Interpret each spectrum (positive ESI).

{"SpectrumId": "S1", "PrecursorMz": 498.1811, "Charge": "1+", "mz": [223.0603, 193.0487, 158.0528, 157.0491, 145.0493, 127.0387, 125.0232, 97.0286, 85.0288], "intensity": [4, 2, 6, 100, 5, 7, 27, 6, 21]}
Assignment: Main product ions: 157.0491 C7H9O4+, 127.0387 C6H7O3+, 125.0232 C6H5O3+, 85.0288 C4H5O2+. Likely formula C19H28O14 ([M+NH4]+, ion C19H32NO14+). Retention 97 s.
Chance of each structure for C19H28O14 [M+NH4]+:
- COc1cc(OC2OC(COC3OC(CO)C(O)C(O)C3O)C(O)C(O)C2O)cc(O)c1O (in silico) 0.09
- COc1c(O)cc(OC2OC(COC3OC(CO)C(O)C(O)C3O)C(O)C(O)C2O)cc1O (in silico) 0.04
- other 0.87

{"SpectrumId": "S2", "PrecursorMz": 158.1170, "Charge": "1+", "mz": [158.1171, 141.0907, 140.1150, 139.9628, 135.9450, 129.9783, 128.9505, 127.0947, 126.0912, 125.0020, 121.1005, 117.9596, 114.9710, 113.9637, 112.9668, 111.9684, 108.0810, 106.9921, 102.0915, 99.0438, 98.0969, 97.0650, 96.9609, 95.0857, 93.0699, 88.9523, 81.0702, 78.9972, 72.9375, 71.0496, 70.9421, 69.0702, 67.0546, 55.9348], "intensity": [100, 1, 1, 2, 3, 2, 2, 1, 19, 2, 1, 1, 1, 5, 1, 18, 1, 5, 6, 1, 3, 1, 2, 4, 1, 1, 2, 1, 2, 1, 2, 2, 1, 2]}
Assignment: Main product ions: 126.0912 C7H12NO+, 102.0915 C5H12NO+, 98.0969 C6H12N+, 95.0857 C7H11+, 81.0702 C6H9+, 69.0702 C5H9+. Likely formula C8H15NO2 ([M+H]+, ion C8H16NO2+). Retention 237 s.

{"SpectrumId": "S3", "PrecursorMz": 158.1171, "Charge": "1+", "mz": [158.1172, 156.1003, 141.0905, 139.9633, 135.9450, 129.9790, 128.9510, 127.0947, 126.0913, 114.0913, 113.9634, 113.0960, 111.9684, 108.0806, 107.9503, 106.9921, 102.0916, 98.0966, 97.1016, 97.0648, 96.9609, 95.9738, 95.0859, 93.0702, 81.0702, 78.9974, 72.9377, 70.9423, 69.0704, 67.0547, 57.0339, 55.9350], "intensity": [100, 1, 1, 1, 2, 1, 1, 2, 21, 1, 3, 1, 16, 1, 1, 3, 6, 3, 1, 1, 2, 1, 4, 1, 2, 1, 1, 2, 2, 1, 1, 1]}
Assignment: Main product ions: 126.0913 C7H12NO+, 102.0916 C5H12NO+, 98.0966 C6H12N+, 95.0859 C7H11+. Likely formula C8H15NO2 ([M+H]+, ion C8H16NO2+). Retention 258 s.

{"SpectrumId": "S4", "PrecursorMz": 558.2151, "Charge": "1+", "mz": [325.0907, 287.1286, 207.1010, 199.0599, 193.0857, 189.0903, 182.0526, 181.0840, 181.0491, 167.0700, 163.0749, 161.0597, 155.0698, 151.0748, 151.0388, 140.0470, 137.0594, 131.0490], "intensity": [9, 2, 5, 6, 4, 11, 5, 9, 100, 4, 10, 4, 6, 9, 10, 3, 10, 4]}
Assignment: Ion formula C23H37NNaO13+; adduct and structure open. Another ion of the same compound would help confirm this. Retention 448 s.

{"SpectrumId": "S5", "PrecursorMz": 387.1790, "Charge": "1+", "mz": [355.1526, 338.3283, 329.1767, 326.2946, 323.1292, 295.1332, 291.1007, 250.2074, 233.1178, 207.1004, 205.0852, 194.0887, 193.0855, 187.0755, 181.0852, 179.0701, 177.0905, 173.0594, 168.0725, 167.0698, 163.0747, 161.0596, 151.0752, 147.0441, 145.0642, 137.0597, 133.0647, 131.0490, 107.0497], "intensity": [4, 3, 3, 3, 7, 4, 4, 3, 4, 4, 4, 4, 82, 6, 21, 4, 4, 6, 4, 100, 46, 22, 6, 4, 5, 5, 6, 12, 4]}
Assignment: Ion formula C22H27O6+; adduct and structure open. Retention 455 s.
Chance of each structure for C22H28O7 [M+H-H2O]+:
- COCC=Cc1ccc(OC(CO)Cc2cc(OC)c(O)c(OC)c2)c(OC)c1 (in silico) 0.12
- COCC=Cc1ccc(OC(COC)C(O)c2ccc(O)c(OC)c2)c(OC)c1 0.08
- other 0.80

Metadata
Organisms in the study include: Bacteria, Fungi
Instrument: Q Exactive Plus
Material: building material coupon swab
Setting: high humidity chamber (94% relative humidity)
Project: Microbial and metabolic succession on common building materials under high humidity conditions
Tags: metabolomics, built environment
MassIVE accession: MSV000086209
